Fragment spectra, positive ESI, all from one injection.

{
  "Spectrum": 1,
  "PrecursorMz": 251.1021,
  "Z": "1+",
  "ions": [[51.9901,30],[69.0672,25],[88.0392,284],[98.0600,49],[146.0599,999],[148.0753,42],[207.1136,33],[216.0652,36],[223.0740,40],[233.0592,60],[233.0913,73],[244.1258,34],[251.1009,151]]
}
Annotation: Ion C12H15N2O4+, likely [M+H]+ of C12H14N2O4; structure open. Estimated probability 0.78. Observed at 468 s.
Chance of each structure for C12H14N2O4 [M+H]+: COC(=O)C(N)CC1(O)C(=O)Nc2ccccc21 (in silico): 10%; not listed: 90%
Assigned peaks: m/z 88.0392 C3H6NO2+; m/z 98.0600 C5H8NO+; m/z 146.0599 C9H8NO+; m/z 148.0753 C9H10NO+; m/z 233.0913 C12H13N2O3+ loss of H2O; m/z 251.1009 precursor

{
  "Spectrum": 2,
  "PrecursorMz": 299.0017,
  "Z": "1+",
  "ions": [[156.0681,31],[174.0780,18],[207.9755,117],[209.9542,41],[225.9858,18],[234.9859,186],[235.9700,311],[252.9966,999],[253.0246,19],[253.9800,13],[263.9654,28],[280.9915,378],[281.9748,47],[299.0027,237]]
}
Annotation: Ion C11H12BrN2O3+, likely [M+H]+ of C11H11BrN2O3; structure open. Likely class: Indoles and derivatives. Estimated probability 0.98. Observed at 523 s.
Chance of each structure for C11H11BrN2O3 [M+H]+: NC(CC1C(=O)Nc2c(Br)cccc21)C(=O)O: 16%; NC(CC1C(=O)Nc2ccc(Br)cc21)C(=O)O (in silico): 9%; NC(CC1C(=O)Nc2cc(Br)ccc21)C(=O)O (in silico): 3%; not listed: 72%
Assigned peaks: m/z 207.9755 C9H7BrN+ loss of C2H5NO3; m/z 209.9542 C8H5BrNO+ loss of C3H7NO2; m/z 234.9859 C10H8BrN2+ loss of CH2O2 + H2O; m/z 235.9700 C10H7BrNO+ loss of CH5NO2; m/z 252.9966 C10H10BrN2O+ loss of CH2O2; m/z 280.9915 C11H10BrN2O2+ loss of H2O; m/z 281.9748 C11H9BrNO3+ loss of NH3; m/z 299.0027 precursor

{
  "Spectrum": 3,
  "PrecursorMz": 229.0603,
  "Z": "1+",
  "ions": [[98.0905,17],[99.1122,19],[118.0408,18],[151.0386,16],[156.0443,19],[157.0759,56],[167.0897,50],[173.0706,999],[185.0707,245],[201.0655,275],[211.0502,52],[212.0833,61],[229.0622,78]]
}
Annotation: Ion C12H9N2O3+, likely [M+H]+ of C12H8N2O3; structure open. Estimated probability 0.84. Observed at 595 s.
Assigned peaks: m/z 157.0759 C10H9N2+ loss of C2O3; m/z 173.0706 C10H9N2O+ loss of C2O2; m/z 185.0707 C11H9N2O+ loss of CO2; m/z 201.0655 C11H9N2O2+ loss of CO; m/z 211.0502 C12H7N2O2+ loss of H2O; m/z 229.0622 precursor

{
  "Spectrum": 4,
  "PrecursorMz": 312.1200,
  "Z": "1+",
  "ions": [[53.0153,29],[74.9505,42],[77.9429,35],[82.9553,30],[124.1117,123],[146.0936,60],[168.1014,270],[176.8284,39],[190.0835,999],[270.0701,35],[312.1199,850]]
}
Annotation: [M+Na]+ of C16H19NO4: Benzoylecgonine, CN1C2CCC1C(C(=O)O)C(OC(=O)c1ccccc1)C2. Likely class: Benzene and substituted derivatives. Estimated probability 0.92. Observed at 578 s.
Chance of each structure for C16H19NO4 [M+Na]+: Benzoylecgonine, CN1C2CCC1C(C(=O)O)C(OC(=O)c1ccccc1)C2: 92%; not listed: 8%
Assigned peaks: m/z 124.1117 C8H14N+; m/z 146.0936 C8H13NNa+; m/z 168.1014 C9H14NO2+ (*C1CC2CCC(C1C(=O)O)N2C); m/z 190.0835 C9H13NNaO2+; m/z 312.1199 precursor

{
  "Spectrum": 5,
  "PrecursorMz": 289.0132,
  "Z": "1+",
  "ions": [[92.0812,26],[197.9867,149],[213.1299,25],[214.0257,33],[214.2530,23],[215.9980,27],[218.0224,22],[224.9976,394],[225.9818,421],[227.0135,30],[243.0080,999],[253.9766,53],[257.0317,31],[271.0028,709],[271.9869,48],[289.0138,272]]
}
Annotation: Ion C11H11Cl2N2O3+, likely [M+H]+ of C11H10Cl2N2O3; structure open. Likely class: Indoles and derivatives. Estimated probability 0.95. Observed at 574 s.
Assigned peaks: m/z 197.9867 C9H6Cl2N+ loss of C2H5NO3; m/z 224.9976 C10H7Cl2N2+ loss of CH2O2 + H2O; m/z 225.9818 C10H6Cl2NO+ loss of CH5NO2; m/z 243.0080 C10H9Cl2N2O+ loss of CH2O2; m/z 253.9766 C11H6Cl2NO2+ loss of H2O + NH3; m/z 271.0028 C11H9Cl2N2O2+ loss of H2O; m/z 271.9869 C11H8Cl2NO3+ loss of NH3; m/z 289.0138 precursor

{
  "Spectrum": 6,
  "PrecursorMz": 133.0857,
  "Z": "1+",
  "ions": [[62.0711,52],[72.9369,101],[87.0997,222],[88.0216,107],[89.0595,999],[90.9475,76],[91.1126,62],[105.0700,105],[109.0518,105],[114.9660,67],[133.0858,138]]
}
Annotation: Composition C6H13O3+; not identified further. May be an in-source fragment. Estimated probability 1.00. Observed at 486 s.
Assigned peaks: m/z 89.0595 C4H9O2+ loss of C2H4O; m/z 133.0858 precursor

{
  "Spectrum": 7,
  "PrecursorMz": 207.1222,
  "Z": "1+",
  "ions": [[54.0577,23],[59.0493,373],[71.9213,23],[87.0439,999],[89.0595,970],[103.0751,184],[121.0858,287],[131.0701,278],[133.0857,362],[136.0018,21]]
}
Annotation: Composition C9H19O5+; not identified further. Estimated probability 1.00. Observed at 489 s.
Assigned peaks: m/z 59.0493 C3H7O+; m/z 87.0439 C4H7O2+; m/z 89.0595 C4H9O2+; m/z 103.0751 C5H11O2+; m/z 121.0858 C5H13O3+ loss of C4H6O2; m/z 131.0701 C6H11O3+ loss of C3H8O2; m/z 133.0857 C6H13O3+ loss of C3H6O2

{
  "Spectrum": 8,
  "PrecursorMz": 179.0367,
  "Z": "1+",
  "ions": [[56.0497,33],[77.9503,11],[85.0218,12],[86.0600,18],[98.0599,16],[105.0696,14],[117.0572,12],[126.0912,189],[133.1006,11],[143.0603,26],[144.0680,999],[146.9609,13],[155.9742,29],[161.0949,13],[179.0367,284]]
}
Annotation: Composition C9H8ClN2+; not identified further. Estimated probability 0.91. Observed at 577 s.
Chance of each structure for C9H7ClN2 [M+H]+: 5-chloroquinolin-8-amine, Nc1ccc(Cl)c2cccnc12: 13%; not listed: 87%
Assigned peaks: m/z 144.0680 C9H8N2+•; m/z 179.0367 precursor

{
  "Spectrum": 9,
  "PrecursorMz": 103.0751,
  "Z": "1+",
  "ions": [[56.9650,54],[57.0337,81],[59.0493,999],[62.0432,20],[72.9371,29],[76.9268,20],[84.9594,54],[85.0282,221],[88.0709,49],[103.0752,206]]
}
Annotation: Composition C5H11O2+; not identified further. Estimated probability 1.00. Observed at 590 s.
Chance of each structure for C5H10O2 [M+H]+: 2,4-Dimethyl-1,3-dioxolane, CC1COC(C)O1: 18%; not listed: 82%
Assigned peaks: m/z 57.0337 C3H5O+ loss of C2H6O; m/z 59.0493 C3H7O+ loss of C2H4O; m/z 103.0752 precursor

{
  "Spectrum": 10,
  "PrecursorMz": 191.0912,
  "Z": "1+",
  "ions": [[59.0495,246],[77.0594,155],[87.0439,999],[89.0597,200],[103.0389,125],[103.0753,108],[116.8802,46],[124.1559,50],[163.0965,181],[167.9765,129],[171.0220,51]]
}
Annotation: Composition C8H15O5+; not identified further. Estimated probability 0.99. Observed at 463 s.
Assigned peaks: m/z 59.0495 C3H7O+; m/z 77.0594 C3H9O2+; m/z 87.0439 C4H7O2+; m/z 89.0597 C4H9O2+; m/z 103.0389 C4H7O3+ loss of C4H8O2; m/z 103.0753 C5H11O2+ loss of C3H4O3; m/z 163.0965 C7H15O4+ loss of CO

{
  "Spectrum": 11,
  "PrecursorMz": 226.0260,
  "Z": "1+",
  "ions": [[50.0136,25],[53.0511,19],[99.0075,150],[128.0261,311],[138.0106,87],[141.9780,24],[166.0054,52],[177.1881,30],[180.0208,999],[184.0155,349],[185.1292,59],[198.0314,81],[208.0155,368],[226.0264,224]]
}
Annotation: Composition C10H9ClNO3+; not identified further. Estimated probability 0.99. Observed at 547 s.
Assigned peaks: m/z 99.0075 C4H3O3+; m/z 128.0261 C6H7ClN+ loss of C4H2O3; m/z 138.0106 C7H5ClN+ loss of C3H4O3; m/z 166.0054 C8H5ClNO+ loss of C2H4O2; m/z 180.0208 C9H7ClNO+ loss of CH2O2; m/z 184.0155 C8H7ClNO2+ loss of C2H2O; m/z 198.0314 C9H9ClNO2+ loss of CO; m/z 208.0155 C10H7ClNO2+ loss of H2O; m/z 226.0264 precursor

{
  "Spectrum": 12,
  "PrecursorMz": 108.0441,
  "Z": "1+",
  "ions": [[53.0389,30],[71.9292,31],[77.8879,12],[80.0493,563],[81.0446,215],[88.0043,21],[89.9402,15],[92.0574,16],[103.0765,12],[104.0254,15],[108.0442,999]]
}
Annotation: Composition C6H6NO+; not identified further. Estimated probability 1.00. Observed at 486 s.
Chance of each structure: Pyridine-3-carbaldehyde, O=Cc1cccnc1 as [M+H]+: 17%; 5-(hydroxymethyl)-1H-pyrrole-2-carbaldehyde, O=Cc1ccc(CO)[nH]1 as [M+H-H2O]+: 5%; 1,4-dihydropyridine-3-carboxylic acid, O=C(O)C1=CNC=CC1 as [M+H-H2O]+: 4%; 3-(hydroxymethyl)-1H-pyrrole-2-carbaldehyde, O=Cc1[nH]ccc1CO as [M+H-H2O]+: 4%; 4-(hydroxymethyl)-1H-pyrrole-3-carbaldehyde, O=Cc1c[nH]cc1CO as [M+H-H2O]+: 3%; not listed: 67%
Assigned peaks: m/z 53.0389 C4H5+ loss of C2HNO; m/z 80.0493 C5H6N+ loss of CO; m/z 108.0442 precursor

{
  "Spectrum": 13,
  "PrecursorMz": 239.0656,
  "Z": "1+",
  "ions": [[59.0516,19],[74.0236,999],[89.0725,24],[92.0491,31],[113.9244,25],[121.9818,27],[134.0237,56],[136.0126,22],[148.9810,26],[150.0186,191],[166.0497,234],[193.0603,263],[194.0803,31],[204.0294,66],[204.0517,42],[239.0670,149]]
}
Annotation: Ion C10H11N2O5+, likely [M+H]+ of C10H10N2O5; structure open. Likely class: Organooxygen compounds. Estimated probability 0.98. Observed at 463 s.
Chance of each structure for C10H10N2O5 [M+H]+: 2-amino-4-(2-nitrophenyl)-4-oxobutanoic acid, NC(CC(=O)c1ccccc1[N+](=O)[O-])C(=O)O: 41%; 2-amino-4-(3-nitrophenyl)-4-oxobutanoic acid, NC(CC(=O)c1cccc([N+](=O)[O-])c1)C(=O)O: 19%; not listed: 40%
Assigned peaks: m/z 74.0236 C2H4NO2+; m/z 134.0237 C7H4NO2+; m/z 150.0186 C7H4NO3+ loss of C3H7NO2; m/z 166.0497 C8H8NO3+ loss of C2H3NO2; m/z 193.0603 C9H9N2O3+ loss of CH2O2; m/z 204.0294 C10H6NO4+ loss of H2O + NH3; m/z 239.0670 precursor

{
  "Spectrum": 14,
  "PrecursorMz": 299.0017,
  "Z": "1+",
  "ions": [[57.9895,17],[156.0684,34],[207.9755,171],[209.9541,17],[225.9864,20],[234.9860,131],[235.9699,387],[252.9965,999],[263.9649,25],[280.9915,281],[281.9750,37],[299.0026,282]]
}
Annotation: Ion C11H12BrN2O3+, likely [M+H]+ of C11H11BrN2O3; structure open. Likely class: Indoles and derivatives. Estimated probability 0.98. Observed at 501 s.
Chance of each structure for C11H11BrN2O3 [M+H]+: NC(CC1C(=O)Nc2c(Br)cccc21)C(=O)O: 16%; NC(CC1C(=O)Nc2ccc(Br)cc21)C(=O)O (in silico): 9%; NC(CC1C(=O)Nc2cc(Br)ccc21)C(=O)O (in silico): 3%; not listed: 72%
Assigned peaks: m/z 207.9755 C9H7BrN+ loss of C2H5NO3; m/z 234.9860 C10H8BrN2+ loss of CH2O2 + H2O; m/z 235.9699 C10H7BrNO+ loss of CH5NO2; m/z 252.9965 C10H10BrN2O+ loss of CH2O2; m/z 280.9915 C11H10BrN2O2+ loss of H2O; m/z 299.0026 precursor

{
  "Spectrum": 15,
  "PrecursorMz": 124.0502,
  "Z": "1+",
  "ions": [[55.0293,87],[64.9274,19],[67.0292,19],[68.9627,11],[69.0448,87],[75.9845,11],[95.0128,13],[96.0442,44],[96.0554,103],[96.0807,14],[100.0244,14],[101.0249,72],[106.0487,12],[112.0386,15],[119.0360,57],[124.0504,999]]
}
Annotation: Composition C5H6N3O+; not identified further. Estimated probability 1.00. Observed at 490 s.
Assigned peaks: m/z 55.0293 C2H3N2+ loss of C3H3NO; m/z 67.0292 C3H3N2+ loss of C2H3NO; m/z 69.0448 C3H5N2+ loss of C2HNO; m/z 96.0554 C4H6N3+ loss of CO; m/z 124.0504 precursor

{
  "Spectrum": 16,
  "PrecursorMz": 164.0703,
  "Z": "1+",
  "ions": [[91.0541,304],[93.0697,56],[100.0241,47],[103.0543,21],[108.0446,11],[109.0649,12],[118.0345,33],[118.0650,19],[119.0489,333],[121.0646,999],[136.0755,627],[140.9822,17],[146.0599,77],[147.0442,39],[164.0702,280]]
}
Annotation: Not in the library, but it fragments like noroxyhydrastinine (O=C1NCCc2cc3c(cc21)OCO3) offset by -27.9949 = -CO. That gives C9H9NO2 ([M+H]+). Treat the relationship as a lead only. Observed at 500 s.
Assigned peaks: m/z 91.0541 C7H7+ loss of C2H3NO2; m/z 109.0649 C7H9O+ loss of C2HNO; m/z 119.0489 C8H7O+ loss of CH3NO; m/z 121.0646 C8H9O+ loss of HNCO; m/z 136.0755 C8H10NO+ loss of CO; m/z 146.0599 C9H8NO+ loss of H2O; m/z 147.0442 C9H7O2+ loss of NH3; m/z 164.0702 precursor

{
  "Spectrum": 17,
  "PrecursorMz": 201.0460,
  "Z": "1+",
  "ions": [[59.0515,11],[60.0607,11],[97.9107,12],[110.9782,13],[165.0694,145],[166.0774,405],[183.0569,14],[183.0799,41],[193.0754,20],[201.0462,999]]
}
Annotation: Composition C13H10Cl+; not identified further. Likely class: Benzene and substituted derivatives. Estimated probability 1.00. Observed at 615 s.
Assigned peaks: m/z 165.0694 C13H9+ loss of HCl; m/z 166.0774 C13H10+•; m/z 201.0462 precursor

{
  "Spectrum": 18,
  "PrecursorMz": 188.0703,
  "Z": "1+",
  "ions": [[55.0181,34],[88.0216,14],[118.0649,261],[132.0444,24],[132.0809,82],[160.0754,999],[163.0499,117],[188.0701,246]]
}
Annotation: Composition C11H10NO2+; not identified further. Estimated probability 1.00. Observed at 620 s.
Assigned peaks: m/z 118.0649 C8H8N+ loss of C3H2O2; m/z 132.0809 C9H10N+ loss of C2O2; m/z 160.0754 C10H10NO+ loss of CO; m/z 188.0701 precursor

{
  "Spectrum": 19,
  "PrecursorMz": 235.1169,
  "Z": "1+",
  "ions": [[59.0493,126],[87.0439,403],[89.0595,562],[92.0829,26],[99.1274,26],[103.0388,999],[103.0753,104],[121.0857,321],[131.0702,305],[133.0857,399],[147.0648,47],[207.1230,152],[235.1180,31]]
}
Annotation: Composition C10H19O6+; not identified further. Estimated probability 0.99. Observed at 489 s.
Assigned peaks: m/z 59.0493 C3H7O+; m/z 87.0439 C4H7O2+; m/z 89.0595 C4H9O2+; m/z 103.0388 C4H7O3+; m/z 103.0753 C5H11O2+; m/z 121.0857 C5H13O3+; m/z 131.0702 C6H11O3+; m/z 133.0857 C6H13O3+; m/z 147.0648 C6H11O4+ loss of C4H8O2; m/z 207.1230 C9H19O5+ loss of CO; m/z 235.1180 precursor

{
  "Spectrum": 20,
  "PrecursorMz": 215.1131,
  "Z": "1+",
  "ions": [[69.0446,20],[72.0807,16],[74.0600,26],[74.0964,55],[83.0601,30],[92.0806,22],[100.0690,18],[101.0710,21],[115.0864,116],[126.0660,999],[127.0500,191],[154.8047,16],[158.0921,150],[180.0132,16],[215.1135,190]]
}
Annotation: Ion C8H15N4O3+, likely [M+H]+ of C8H14N4O3; structure open. Estimated probability 0.98. Observed at 497 s.
Assigned peaks: m/z 74.0964 C4H12N+; m/z 115.0864 C5H11N2O+; m/z 126.0660 C5H8N3O+ loss of C3H7NO2; m/z 127.0500 C5H7N2O2+ loss of C3H8N2O; m/z 158.0921 C6H12N3O2+ loss of C2H3NO; m/z 215.1135 precursor

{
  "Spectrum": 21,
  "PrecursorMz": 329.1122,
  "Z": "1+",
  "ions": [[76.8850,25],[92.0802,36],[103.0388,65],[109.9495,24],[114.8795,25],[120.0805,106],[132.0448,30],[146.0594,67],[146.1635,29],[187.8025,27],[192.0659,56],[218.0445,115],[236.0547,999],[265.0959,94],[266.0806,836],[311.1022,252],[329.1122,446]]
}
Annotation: Ion formula probably C17H17N2O5+. Estimated probability 0.61. Observed at 523 s.
Assigned peaks: m/z 103.0388 C4H7O3+; m/z 120.0805 C8H10N+; m/z 146.0594 C9H8NO+; m/z 192.0659 C10H10NO3+; m/z 218.0445 C11H8NO4+; m/z 236.0547 C11H10NO5+ loss of C6H7N; m/z 265.0959 C16H13N2O2+ loss of CH2O2 + H2O; m/z 266.0806 C16H12NO3+ loss of CH5NO2; m/z 311.1022 C17H15N2O4+ loss of H2O; m/z 329.1122 precursor

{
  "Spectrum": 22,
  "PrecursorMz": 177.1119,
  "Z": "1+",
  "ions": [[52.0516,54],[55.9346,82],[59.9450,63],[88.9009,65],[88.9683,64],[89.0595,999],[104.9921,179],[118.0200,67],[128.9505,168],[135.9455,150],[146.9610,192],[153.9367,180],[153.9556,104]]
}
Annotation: Composition C8H17O4+; not identified further. Estimated probability 0.95. Observed at 508 s.
Assigned peaks: m/z 89.0595 C4H9O2+ loss of C4H8O2

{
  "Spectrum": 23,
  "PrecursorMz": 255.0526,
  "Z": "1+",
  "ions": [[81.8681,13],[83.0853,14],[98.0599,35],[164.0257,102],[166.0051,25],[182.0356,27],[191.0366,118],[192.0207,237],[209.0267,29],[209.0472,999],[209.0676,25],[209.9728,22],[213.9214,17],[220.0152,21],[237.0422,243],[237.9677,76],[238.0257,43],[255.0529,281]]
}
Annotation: Ion C11H12ClN2O3+, likely [M+H]+ of C11H11ClN2O3; structure open. Estimated probability 0.91. Observed at 501 s.
Chance of each structure for C11H11ClN2O3 [M+H]+: NC(CC1C(=O)Nc2cccc(Cl)c21)C(=O)O (in silico): 10%; NC(CC1C(=O)Nc2ccc(Cl)cc21)C(=O)O (in silico): 4%; not listed: 86%
Assigned peaks: m/z 164.0257 C9H7ClN+ loss of C2H5NO3; m/z 191.0366 C10H8ClN2+ loss of CH2O2 + H2O; m/z 192.0207 C10H7ClNO+ loss of CH5NO2; m/z 209.0472 C10H10ClN2O+ loss of CH2O2; m/z 237.0422 C11H10ClN2O2+ loss of H2O; m/z 238.0257 C11H9ClNO3+ loss of NH3; m/z 255.0529 precursor

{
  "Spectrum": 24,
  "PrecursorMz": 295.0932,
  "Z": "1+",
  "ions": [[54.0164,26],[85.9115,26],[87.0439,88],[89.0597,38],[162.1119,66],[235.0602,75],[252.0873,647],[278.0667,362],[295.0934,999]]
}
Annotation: Ion C14H11N6O2+, likely [M+H]+ of C14H10N6O2; structure open. Estimated probability 0.91. Observed at 537 s.
Assigned peaks: m/z 235.0602 C13H7N4O+ loss of CH4N2O; m/z 252.0873 C13H10N5O+ loss of HNCO; m/z 278.0667 C14H8N5O2+ loss of NH3; m/z 295.0934 precursor

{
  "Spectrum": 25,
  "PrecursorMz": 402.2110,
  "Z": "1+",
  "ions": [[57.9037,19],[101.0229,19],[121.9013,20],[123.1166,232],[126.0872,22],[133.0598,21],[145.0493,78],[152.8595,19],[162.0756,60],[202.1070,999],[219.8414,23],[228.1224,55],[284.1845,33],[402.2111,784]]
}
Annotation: Ion C19H32NO8+, likely [M+H]+ of C19H31NO8; structure open. Likely class: Carboxylic acids and derivatives. Estimated probability 0.96. Observed at 514 s.
Chance of each structure for C19H31NO8 [M+H]+: CC1(C)CC(OC(=O)CCC(=O)O)CC(C)(C)N1CCOC(=O)CCC(=O)O (in silico): 22%; not listed: 78%
Assigned peaks: m/z 123.1166 C9H15+; m/z 145.0493 C6H9O4+; m/z 162.0756 C6H12NO4+; m/z 202.1070 C9H16NO4+; m/z 228.1224 C11H18NO4+; m/z 402.2111 precursor

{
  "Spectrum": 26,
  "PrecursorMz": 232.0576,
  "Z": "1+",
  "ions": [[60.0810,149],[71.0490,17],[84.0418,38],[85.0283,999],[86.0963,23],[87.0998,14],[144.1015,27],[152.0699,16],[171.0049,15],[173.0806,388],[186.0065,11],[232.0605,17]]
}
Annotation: Ion C10H11NNaO4+, likely [M+Na]+ of C10H11NO4; structure open. Likely class: Benzene and substituted derivatives. Another ion of the same compound would help confirm this. Estimated probability 0.92. Observed at 475 s.
Assigned peaks: m/z 85.0283 C4H5O2+

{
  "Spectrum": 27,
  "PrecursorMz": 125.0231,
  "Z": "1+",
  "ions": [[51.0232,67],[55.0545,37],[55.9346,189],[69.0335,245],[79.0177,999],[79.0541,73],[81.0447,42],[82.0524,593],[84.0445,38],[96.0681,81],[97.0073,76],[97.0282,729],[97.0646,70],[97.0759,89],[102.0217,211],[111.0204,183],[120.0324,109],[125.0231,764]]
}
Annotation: Composition C6H5O3+; not identified further. May be an in-source fragment. Estimated probability 0.92. Observed at 456 s.
Assigned peaks: m/z 51.0232 C4H3+ loss of C2H2O3; m/z 69.0335 C4H5O+ loss of C2O2; m/z 79.0177 C5H3O+ loss of CH2O2; m/z 97.0282 C5H5O2+ loss of CO; m/z 125.0231 precursor

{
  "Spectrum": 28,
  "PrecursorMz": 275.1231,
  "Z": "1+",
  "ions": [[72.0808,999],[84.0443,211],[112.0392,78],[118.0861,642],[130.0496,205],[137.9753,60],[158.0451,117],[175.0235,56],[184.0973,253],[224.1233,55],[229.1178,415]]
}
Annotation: Ion C11H19N2O6+, likely [M+H]+ of C11H18N2O6; structure open. Likely class: Carboxylic acids and derivatives. Estimated probability 0.98. Observed at 500 s.
Chance of each structure for C11H18N2O6 [M+H]+: CC(C)C(NC(=O)CCC(NC=O)C(=O)O)C(=O)O (in silico): 19%; not listed: 81%
Assigned peaks: m/z 72.0808 C4H10N+; m/z 84.0443 C4H6NO+; m/z 112.0392 C5H6NO2+; m/z 118.0861 C5H12NO2+; m/z 130.0496 C5H8NO3+; m/z 158.0451 C6H8NO4+; m/z 175.0235 C6H7O6+; m/z 184.0973 C9H14NO3+ loss of C2H5NO3; m/z 229.1178 C10H17N2O4+ loss of CH2O2

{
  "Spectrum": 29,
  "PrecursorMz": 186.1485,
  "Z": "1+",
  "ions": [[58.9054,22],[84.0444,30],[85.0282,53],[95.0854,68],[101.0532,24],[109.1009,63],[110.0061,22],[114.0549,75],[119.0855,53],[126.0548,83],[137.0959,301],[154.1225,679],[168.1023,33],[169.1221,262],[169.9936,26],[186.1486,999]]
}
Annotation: Composition C10H20NO2+; not identified further. Likely class: Carboxylic acids and derivatives. Estimated probability 1.00. Observed at 569 s.
Assigned peaks: m/z 84.0444 C4H6NO+; m/z 85.0282 C4H5O2+; m/z 95.0854 C7H11+ loss of C3H9NO2; m/z 109.1009 C8H13+ loss of C2H7NO2; m/z 114.0549 C5H8NO2+ loss of C5H12; m/z 119.0855 C9H11+ loss of CH9NO2; m/z 137.0959 C9H13O+ loss of CH7NO; m/z 154.1225 C9H16NO+ loss of CH4O; m/z 169.1221 C10H17O2+ loss of NH3; m/z 186.1486 precursor

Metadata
Organism or sample type: Homo sapiens
Method: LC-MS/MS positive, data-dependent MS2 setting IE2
Material: serum
Data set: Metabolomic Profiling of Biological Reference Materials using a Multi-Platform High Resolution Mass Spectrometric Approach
